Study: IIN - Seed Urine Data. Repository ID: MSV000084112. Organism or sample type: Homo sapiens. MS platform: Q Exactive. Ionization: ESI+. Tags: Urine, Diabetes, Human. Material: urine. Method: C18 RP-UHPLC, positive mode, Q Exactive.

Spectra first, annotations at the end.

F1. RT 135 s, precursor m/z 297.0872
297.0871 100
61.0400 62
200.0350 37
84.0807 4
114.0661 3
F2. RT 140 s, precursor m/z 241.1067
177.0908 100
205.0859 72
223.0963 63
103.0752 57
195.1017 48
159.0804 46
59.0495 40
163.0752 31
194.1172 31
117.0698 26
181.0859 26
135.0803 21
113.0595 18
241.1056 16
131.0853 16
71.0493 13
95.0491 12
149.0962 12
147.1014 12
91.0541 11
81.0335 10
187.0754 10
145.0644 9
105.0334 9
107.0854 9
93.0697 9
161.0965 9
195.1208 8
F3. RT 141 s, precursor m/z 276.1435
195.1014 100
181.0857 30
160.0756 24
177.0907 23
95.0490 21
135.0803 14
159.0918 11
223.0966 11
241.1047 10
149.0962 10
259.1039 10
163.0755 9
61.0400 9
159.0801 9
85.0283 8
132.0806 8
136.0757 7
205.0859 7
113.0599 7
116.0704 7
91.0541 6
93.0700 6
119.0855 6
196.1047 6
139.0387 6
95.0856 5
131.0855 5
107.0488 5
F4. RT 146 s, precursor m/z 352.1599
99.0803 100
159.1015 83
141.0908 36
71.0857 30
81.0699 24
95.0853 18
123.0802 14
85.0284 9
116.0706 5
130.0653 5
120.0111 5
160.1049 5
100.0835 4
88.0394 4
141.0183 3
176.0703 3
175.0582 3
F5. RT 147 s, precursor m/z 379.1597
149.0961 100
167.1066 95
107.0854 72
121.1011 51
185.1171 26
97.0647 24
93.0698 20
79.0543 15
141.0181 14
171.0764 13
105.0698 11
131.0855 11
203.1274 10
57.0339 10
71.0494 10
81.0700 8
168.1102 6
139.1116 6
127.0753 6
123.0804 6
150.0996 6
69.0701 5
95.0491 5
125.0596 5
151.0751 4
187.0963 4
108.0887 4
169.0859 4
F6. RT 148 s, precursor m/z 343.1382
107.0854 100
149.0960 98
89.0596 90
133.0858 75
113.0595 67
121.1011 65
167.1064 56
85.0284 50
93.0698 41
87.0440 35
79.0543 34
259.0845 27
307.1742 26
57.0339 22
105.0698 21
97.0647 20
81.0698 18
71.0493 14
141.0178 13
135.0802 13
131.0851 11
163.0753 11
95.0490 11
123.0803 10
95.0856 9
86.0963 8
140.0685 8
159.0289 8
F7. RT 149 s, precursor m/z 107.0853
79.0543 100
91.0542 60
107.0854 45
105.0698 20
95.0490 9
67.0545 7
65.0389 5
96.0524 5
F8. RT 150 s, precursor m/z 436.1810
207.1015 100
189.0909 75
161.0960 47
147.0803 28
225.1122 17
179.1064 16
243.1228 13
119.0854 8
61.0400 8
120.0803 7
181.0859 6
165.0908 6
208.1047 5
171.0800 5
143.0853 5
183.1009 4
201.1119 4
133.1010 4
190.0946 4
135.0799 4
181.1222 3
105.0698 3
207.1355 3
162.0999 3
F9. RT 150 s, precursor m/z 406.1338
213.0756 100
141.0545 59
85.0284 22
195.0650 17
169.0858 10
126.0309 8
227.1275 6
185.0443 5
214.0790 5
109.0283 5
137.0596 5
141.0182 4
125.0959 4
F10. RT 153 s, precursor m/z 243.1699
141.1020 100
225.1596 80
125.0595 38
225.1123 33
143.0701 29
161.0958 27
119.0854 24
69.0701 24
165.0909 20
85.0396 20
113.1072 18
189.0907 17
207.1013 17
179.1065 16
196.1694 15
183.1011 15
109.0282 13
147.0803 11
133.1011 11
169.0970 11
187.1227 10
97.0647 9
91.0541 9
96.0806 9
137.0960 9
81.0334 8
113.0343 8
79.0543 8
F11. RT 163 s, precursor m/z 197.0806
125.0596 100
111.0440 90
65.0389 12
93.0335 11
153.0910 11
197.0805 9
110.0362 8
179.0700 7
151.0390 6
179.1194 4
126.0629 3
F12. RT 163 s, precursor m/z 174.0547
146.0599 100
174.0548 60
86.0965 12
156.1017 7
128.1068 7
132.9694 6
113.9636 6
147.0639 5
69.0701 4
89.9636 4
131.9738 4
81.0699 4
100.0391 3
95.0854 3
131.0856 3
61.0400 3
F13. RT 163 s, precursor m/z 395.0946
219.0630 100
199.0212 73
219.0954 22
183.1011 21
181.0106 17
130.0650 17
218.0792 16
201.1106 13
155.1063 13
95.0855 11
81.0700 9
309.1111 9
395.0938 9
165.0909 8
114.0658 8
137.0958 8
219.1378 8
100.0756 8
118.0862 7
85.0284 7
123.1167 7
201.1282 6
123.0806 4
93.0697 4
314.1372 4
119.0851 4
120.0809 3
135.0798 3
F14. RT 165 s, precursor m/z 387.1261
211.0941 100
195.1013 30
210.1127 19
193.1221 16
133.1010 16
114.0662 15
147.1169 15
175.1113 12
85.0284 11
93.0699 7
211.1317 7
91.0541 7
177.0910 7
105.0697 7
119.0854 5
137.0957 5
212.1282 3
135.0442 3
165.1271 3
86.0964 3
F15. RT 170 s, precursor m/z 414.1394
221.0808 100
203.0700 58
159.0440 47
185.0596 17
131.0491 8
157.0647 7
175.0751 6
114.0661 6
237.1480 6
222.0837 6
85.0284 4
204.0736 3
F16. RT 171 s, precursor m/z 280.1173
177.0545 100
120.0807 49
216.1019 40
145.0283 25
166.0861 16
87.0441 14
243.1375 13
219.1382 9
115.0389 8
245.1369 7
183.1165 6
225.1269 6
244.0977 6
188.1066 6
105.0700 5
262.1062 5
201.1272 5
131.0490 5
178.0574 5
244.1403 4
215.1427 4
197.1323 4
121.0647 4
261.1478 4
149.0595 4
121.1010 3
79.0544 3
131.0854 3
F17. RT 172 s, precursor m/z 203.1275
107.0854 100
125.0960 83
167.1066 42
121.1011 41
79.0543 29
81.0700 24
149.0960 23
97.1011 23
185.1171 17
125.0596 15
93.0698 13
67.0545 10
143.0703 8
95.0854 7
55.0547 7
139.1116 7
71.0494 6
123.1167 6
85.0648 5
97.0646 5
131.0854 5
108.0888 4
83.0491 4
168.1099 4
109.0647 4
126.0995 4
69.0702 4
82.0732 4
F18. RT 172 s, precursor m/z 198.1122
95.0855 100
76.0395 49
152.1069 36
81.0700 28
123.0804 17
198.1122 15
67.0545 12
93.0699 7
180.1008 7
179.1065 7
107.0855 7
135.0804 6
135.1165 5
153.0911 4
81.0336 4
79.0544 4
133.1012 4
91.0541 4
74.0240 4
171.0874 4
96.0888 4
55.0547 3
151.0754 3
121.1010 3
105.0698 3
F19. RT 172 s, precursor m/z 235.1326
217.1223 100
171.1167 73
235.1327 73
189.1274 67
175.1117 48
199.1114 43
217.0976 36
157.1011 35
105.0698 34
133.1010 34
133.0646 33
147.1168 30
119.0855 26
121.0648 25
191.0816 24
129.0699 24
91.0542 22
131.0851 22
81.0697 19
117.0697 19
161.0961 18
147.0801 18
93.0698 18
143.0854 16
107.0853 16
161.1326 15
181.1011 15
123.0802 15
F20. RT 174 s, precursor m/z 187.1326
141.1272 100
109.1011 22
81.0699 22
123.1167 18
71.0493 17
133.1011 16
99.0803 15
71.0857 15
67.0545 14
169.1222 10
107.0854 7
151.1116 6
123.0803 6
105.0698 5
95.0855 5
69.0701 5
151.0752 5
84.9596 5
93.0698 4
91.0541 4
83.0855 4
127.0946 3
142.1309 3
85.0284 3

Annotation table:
F1 (297.0872): Likely formula C11H18N2O4S ([M+Na]+, ion C11H18N2NaO4S+). Class: Carboxylic acids and derivatives. This ion alone may not settle the call.
Annotated peaks: 297.0871 = C11H18N2NaO4S+ (precursor); 200.0350 = C6H11NNaO3S+ (C5H7NO lost); 84.0807 = C5H10N+
F2 (241.1067): Composition C12H17O5+; not identified further.
Annotated peaks: 241.1056 = C12H17O5+ (precursor); 223.0963 = C12H15O4+ (H2O lost); 205.0859 = C12H13O3+ (2 H2O lost); 195.1017 = C11H15O3+ (CH2O2 lost); 187.0754 = C12H11O2+ (3 H2O lost); 181.0859 = C10H13O3+ (C2H4O2 lost); 177.0908 = C11H13O2+ (CH2O2 + H2O lost); 163.0752 = C10H11O2+ (C2H6O3 lost); 161.0965 = C11H13O+ (CH4O4 lost); 159.0804 = C11H11O+ (CH6O4 lost); 149.0962 = C10H13O+ (C2H4O4 lost); 145.0644 = C10H9O+ (C2H8O4 lost); 135.0803 = C9H11O+; 131.0853 = C10H11+; 117.0698 = C9H9+; 113.0595 = C6H9O2+; 107.0854 = C8H11+; 105.0334 = C7H5O+; 103.0752 = C5H11O2+; 95.0491 = C6H7O+; 93.0697 = C7H9+; 91.0541 = C7H7+; 81.0335 = C5H5O+; 71.0493 = C4H7O+; 59.0495 = C3H7O+
F3 (276.1435): Composition C12H22NO6+; not identified further.
Annotated peaks: 223.0966 = C12H15O4+ (2 H2O + NH3 lost); 205.0859 = C12H13O3+ (H9NO3 lost); 195.1014 = C11H15O3+ (CH7NO3 lost); 181.0857 = C10H13O3+ (C2H9NO3 lost); 177.0907 = C11H13O2+ (CH9NO4 lost); 163.0755 = C10H11O2+; 160.0756 = C10H10NO+; 159.0801 = C11H11O+; 149.0962 = C10H13O+; 139.0387 = C7H7O3+; 135.0803 = C9H11O+; 131.0855 = C10H11+; 119.0855 = C9H11+; 113.0599 = C6H9O2+; 107.0488 = C7H7O+; 95.0856 = C7H11+; 95.0490 = C6H7O+; 93.0700 = C7H9+; 91.0541 = C7H7+; 85.0283 = C4H5O2+
F4 (352.1599): Likely formula C14H22O9 ([M+NH4]+, ion C14H26NO9+).
Annotated peaks: 159.1015 = C8H15O3+; 141.0908 = C8H13O2+; 123.0802 = C8H11O+; 99.0803 = C6H11O+; 95.0853 = C7H11+; 85.0284 = C4H5O2+; 81.0699 = C6H9+; 71.0857 = C5H11+
F5 (379.1597): Composition C16H27O10+; not identified further.
Annotated peaks: 203.1274 = C10H19O4+; 187.0963 = C9H15O4+; 185.1171 = C10H17O3+; 169.0859 = C9H13O3+; 167.1066 = C10H15O2+; 151.0751 = C9H11O2+; 149.0961 = C10H13O+; 141.0181 = C6H5O4+; 139.1116 = C9H15O+; 131.0855 = C10H11+; 127.0753 = C7H11O2+; 125.0596 = C7H9O2+; 123.0804 = C8H11O+; 121.1011 = C9H13+; 107.0854 = C8H11+; 105.0698 = C8H9+; 97.0647 = C6H9O+; 95.0491 = C6H7O+; 93.0698 = C7H9+; 81.0700 = C6H9+; 79.0543 = C6H7+; 71.0494 = C4H7O+; 69.0701 = C5H9+; 57.0339 = C3H5O+
F6 (343.1382): Composition C16H23O8+; not identified further.
Annotated peaks: 167.1064 = C10H15O2+; 163.0753 = C10H11O2+; 159.0289 = C6H7O5+; 149.0960 = C10H13O+; 141.0178 = C6H5O4+; 135.0802 = C9H11O+; 133.0858 = C6H13O3+; 131.0851 = C10H11+; 123.0803 = C8H11O+; 121.1011 = C9H13+; 113.0595 = C6H9O2+; 107.0854 = C8H11+; 105.0698 = C8H9+; 97.0647 = C6H9O+; 95.0856 = C7H11+; 95.0490 = C6H7O+; 93.0698 = C7H9+; 89.0596 = C4H9O2+; 87.0440 = C4H7O2+; 85.0284 = C4H5O2+; 81.0698 = C6H9+; 79.0543 = C6H7+; 71.0493 = C4H7O+; 57.0339 = C3H5O+
F7 (107.0853): Composition C8H11+; not identified further.
Annotated peaks: 107.0854 = C8H11+ (precursor); 91.0542 = C7H7+ (CH4 lost); 79.0543 = C6H7+ (C2H4 lost); 67.0545 = C5H7+ (C3H4 lost); 65.0389 = C5H5+ (C3H6 lost)
Structure candidates for C8H12O [M+H-H2O]+, most likely first: 7% 2,5-dimethylcyclohexa-2,4-dien-1-ol, CC1=CC=C(C)C(O)C1; 6% 1,5-dimethylcyclohexa-2,4-dien-1-ol, CC1=CC=CC(C)(O)C1; 5% 1,4-dimethylcyclohexa-2,4-dien-1-ol, CC1=CCC(C)(O)C=C1; 82% other
F8 (436.1810): Likely formula C18H26O11 ([M+NH4]+, ion C18H30NO11+).
Annotated peaks: 243.1228 = C12H19O5+; 225.1122 = C12H17O4+; 207.1015 = C12H15O3+; 201.1119 = C10H17O4+; 189.0909 = C12H13O2+; 183.1009 = C10H15O3+; 181.0859 = C10H13O3+; 179.1064 = C11H15O2+; 171.0800 = C12H11O+; 165.0908 = C10H13O2+; 161.0960 = C11H13O+; 147.0803 = C10H11O+; 143.0853 = C11H11+; 133.1010 = C10H13+; 119.0854 = C9H11+
F9 (406.1338): Likely formula C16H20O11 ([M+NH4]+, ion C16H24NO11+).
Annotated peaks: 227.1275 = C12H19O4+; 213.0756 = C10H13O5+; 195.0650 = C10H11O4+; 185.0443 = C8H9O5+; 169.0858 = C9H13O3+; 141.0545 = C7H9O3+; 137.0596 = C8H9O2+; 109.0283 = C6H5O2+; 85.0284 = C4H5O2+
F10 (243.1699): Likely formula C12H22N2O3 ([M+H]+, ion C12H23N2O3+).
Annotated peaks: 225.1596 = C12H21N2O2+ (H2O lost); 183.1011 = C10H15O3+ (C2H8N2 lost); 179.1065 = C11H15O2+ (CH8N2O lost); 169.0970 = C8H13N2O2+ (C4H10O lost); 165.0909 = C10H13O2+ (C2H10N2O lost); 161.0958 = C11H13O+ (CH10N2O2 lost); 147.0803 = C10H11O+ (C2H12N2O2 lost); 143.0701 = C7H11O3+; 141.1020 = C7H13N2O+; 137.0960 = C9H13O+; 133.1011 = C10H13+; 125.0595 = C7H9O2+; 119.0854 = C9H11+; 113.1072 = C6H13N2+; 113.0343 = C4H5N2O2+; 109.0282 = C6H5O2+; 97.0647 = C6H9O+; 96.0806 = C6H10N+; 91.0541 = C7H7+; 85.0396 = C3H5N2O+; 81.0334 = C5H5O+; 79.0543 = C6H7+; 69.0701 = C5H9+
F11 (197.0806): Level 3: C10H12O4 | [M+H]+ | Ethyl vanillate or isomer | c1cc(C(=O)OCC)cc(OC)c1O.
Annotated peaks: 197.0805 = C10H13O4+ (precursor); 151.0390 = C8H7O3+ (C2H6O lost); 125.0596 = C7H9O2+ (C3H4O2 lost); 111.0440 = C6H7O2+ (C4H6O2 lost); 93.0335 = C6H5O+; 65.0389 = C5H5+
F12 (174.0547): Likely formula C10H7NO2 ([M+H]+, ion C10H8NO2+).
Annotated peaks: 174.0548 = C10H8NO2+ (precursor); 146.0599 = C9H8NO+ (CO lost)
Structure candidates for C10H7NO2 [M+H]+, most likely first: 18% 2-quinolinecarboxylic acid, O=C(O)c1ccc2ccccc2n1; 82% other
F13 (395.0946): Likely formula C16H20O10 ([M+Na]+, ion C16H20NaO10+).
Annotated peaks: 395.0938 = C16H20NaO10+ (precursor); 219.0630 = C10H12NaO4+; 199.0212 = C6H8NaO6+; 183.1011 = C10H15O3+; 181.0106 = C6H6NaO5+; 165.0909 = C10H13O2+; 155.1063 = C9H15O2+; 137.0958 = C9H13O+; 123.1167 = C9H15+; 123.0806 = C8H11O+; 95.0855 = C7H11+; 85.0284 = C4H5O2+; 81.0700 = C6H9+
F14 (387.1261): Likely formula C15H24O10 ([M+Na]+, ion C15H24NaO10+). This ion alone may not settle the call.
Annotated peaks: 211.1317 = C12H19O3+; 211.0941 = C9H16NaO4+; 195.1013 = C11H15O3+; 193.1221 = C12H17O2+; 177.0910 = C11H13O2+; 175.1113 = C12H15O+; 147.1169 = C11H15+; 137.0957 = C9H13O+; 133.1010 = C10H13+; 119.0854 = C9H11+; 105.0697 = C8H9+; 93.0699 = C7H9+; 91.0541 = C7H7+; 85.0284 = C4H5O2+
F15 (414.1394): Likely formula C18H20O10 ([M+NH4]+, ion C18H24NO10+).
Annotated peaks: 237.1480 = C14H21O3+; 221.0808 = C12H13O4+; 203.0700 = C12H11O3+; 185.0596 = C12H9O2+; 175.0751 = C11H11O2+; 159.0440 = C10H7O2+; 157.0647 = C11H9O+; 131.0491 = C9H7O+; 85.0284 = C4H5O2+
Structure candidates for C18H20O10 [M+NH4]+, most likely first: 44% O=C(CCCC1OC(=O)c2ccccc21)OC1OC(C(=O)O)C(O)C(O)C1O; 56% other
F16 (280.1173): Likely formula C14H17NO5 ([M+H]+, ion C14H18NO5+).
Annotated peaks: 262.1062 = C14H16NO4+ (H2O lost); 244.0977 = C14H14NO3+ (2 H2O lost); 216.1019 = C13H14NO2+ (CH2O2 + H2O lost); 188.1066 = C12H14NO+ (C2H4O4 lost); 177.0545 = C10H9O3+; 166.0861 = C9H12NO2+; 145.0283 = C9H5O2+; 131.0490 = C9H7O+; 120.0807 = C8H10N+; 115.0389 = C5H7O3+; 105.0700 = C8H9+; 87.0441 = C4H7O2+
F17 (203.1275): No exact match. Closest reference: 2-[(2R,5S)-5-[(2S)-2-hydroxybutyl]oxolan-2-yl]propanoic acid, CCC(O)CC1CCC(C(C)C(=O)O)O1 ([M+H]+ 217.1434), shifted by -14.0157 (-CH2). Ion C10H19O4+, neutral C10H18O4. Suggests one CH2 fewer (demethylated form or lower homolog). Treat the relationship as a lead only.
Annotated peaks: 167.1066 = C10H15O2+ (2 H2O lost); 149.0960 = C10H13O+ (3 H2O lost); 143.0703 = C7H11O3+ (C3H8O lost); 139.1116 = C9H15O+ (CH2O2 + H2O lost); 131.0854 = C10H11+ (H8O4 lost); 125.0960 = C8H13O+ (C2H6O3 lost); 125.0596 = C7H9O2+ (C3H10O2 lost); 121.1011 = C9H13+ (CH6O4 lost); 109.0647 = C7H9O+ (C3H10O3 lost); 107.0854 = C8H11+ (C2H8O4 lost); 97.1011 = C7H13+; 97.0646 = C6H9O+; 95.0854 = C7H11+; 93.0698 = C7H9+; 85.0648 = C5H9O+; 83.0491 = C5H7O+; 81.0700 = C6H9+; 79.0543 = C6H7+; 71.0494 = C4H7O+; 69.0702 = C5H9+; 67.0545 = C5H7+; 55.0547 = C4H7+
F18 (198.1122): Composition C10H16NO3+; not identified further.
Annotated peaks: 198.1122 = C10H16NO3+ (precursor); 180.1008 = C10H14NO2+ (H2O lost); 153.0911 = C9H13O2+ (CH3NO lost); 152.1069 = C9H14NO+ (CH2O2 lost); 135.0804 = C9H11O+ (CH5NO2 lost); 123.0804 = C8H11O+ (C2H5NO2 lost); 107.0855 = C8H11+ (C2H5NO3 lost); 95.0855 = C7H11+; 93.0699 = C7H9+; 81.0700 = C6H9+; 81.0336 = C5H5O+; 79.0544 = C6H7+; 76.0395 = C2H6NO2+; 67.0545 = C5H7+
Structure candidates for C10H15NO3 [M+H]+, most likely first: 30% Octadienoylglycine, CCCC=CCCC(=O)N=CC(=O)O; 70% other
F19 (235.1326): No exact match. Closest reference: Damsin, C=C1C(=O)OC2C1CCC(C)C1CCC(=O)C12C ([M+H]+ 249.1485), shifted by -14.0157 (-CH2). So [M+H]+ of C14H18O3. The link is tentative.
Annotated peaks: 235.1327 = C14H19O3+ (precursor); 217.1223 = C14H17O2+ (H2O lost); 199.1114 = C14H15O+ (2 H2O lost); 189.1274 = C13H17O+ (CH2O2 lost); 181.1011 = C14H13+ (3 H2O lost); 175.1117 = C12H15O+ (C2H4O2 lost); 171.1167 = C13H15+ (CH2O2 + H2O lost); 161.1326 = C12H17+ (C2H2O3 lost); 161.0961 = C11H13O+ (C3H6O2 lost); 157.1011 = C12H13+ (C2H6O3 lost); 147.1168 = C11H15+ (C3H4O3 lost); 147.0801 = C10H11O+ (C4H8O2 lost); 143.0854 = C11H11+ (C3H8O3 lost); 133.1010 = C10H13+; 133.0646 = C9H9O+; 131.0851 = C10H11+; 129.0699 = C10H9+; 123.0802 = C8H11O+; 121.0648 = C8H9O+; 119.0855 = C9H11+; 117.0697 = C9H9+; 107.0853 = C8H11+; 105.0698 = C8H9+; 93.0698 = C7H9+; 91.0542 = C7H7+; 81.0697 = C6H9+
F20 (187.1326): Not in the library, but it fragments like 3-hydroxy-8-undecenoic acid (CCC=CCCCCC(O)CC(=O)O) offset by -14.0157 = -CH2. So [M+H]+ of C10H18O3. The formula is firmer than the structure.
Annotated peaks: 169.1222 = C10H17O2+ (H2O lost); 151.1116 = C10H15O+ (2 H2O lost); 141.1272 = C9H17O+ (CH2O2 lost); 133.1011 = C10H13+ (3 H2O lost); 123.1167 = C9H15+ (CH2O2 + H2O lost); 123.0803 = C8H11O+ (C2H8O2 lost); 109.1011 = C8H13+ (C2H6O3 lost); 107.0854 = C8H11+ (C2H8O3 lost); 105.0698 = C8H9+ (C2H10O3 lost); 95.0855 = C7H11+ (C3H8O3 lost); 93.0698 = C7H9+ (C3H10O3 lost); 91.0541 = C7H7+ (C3H12O3 lost); 83.0855 = C6H11+; 81.0699 = C6H9+; 71.0857 = C5H11+; 71.0493 = C4H7O+; 69.0701 = C5H9+; 67.0545 = C5H7+
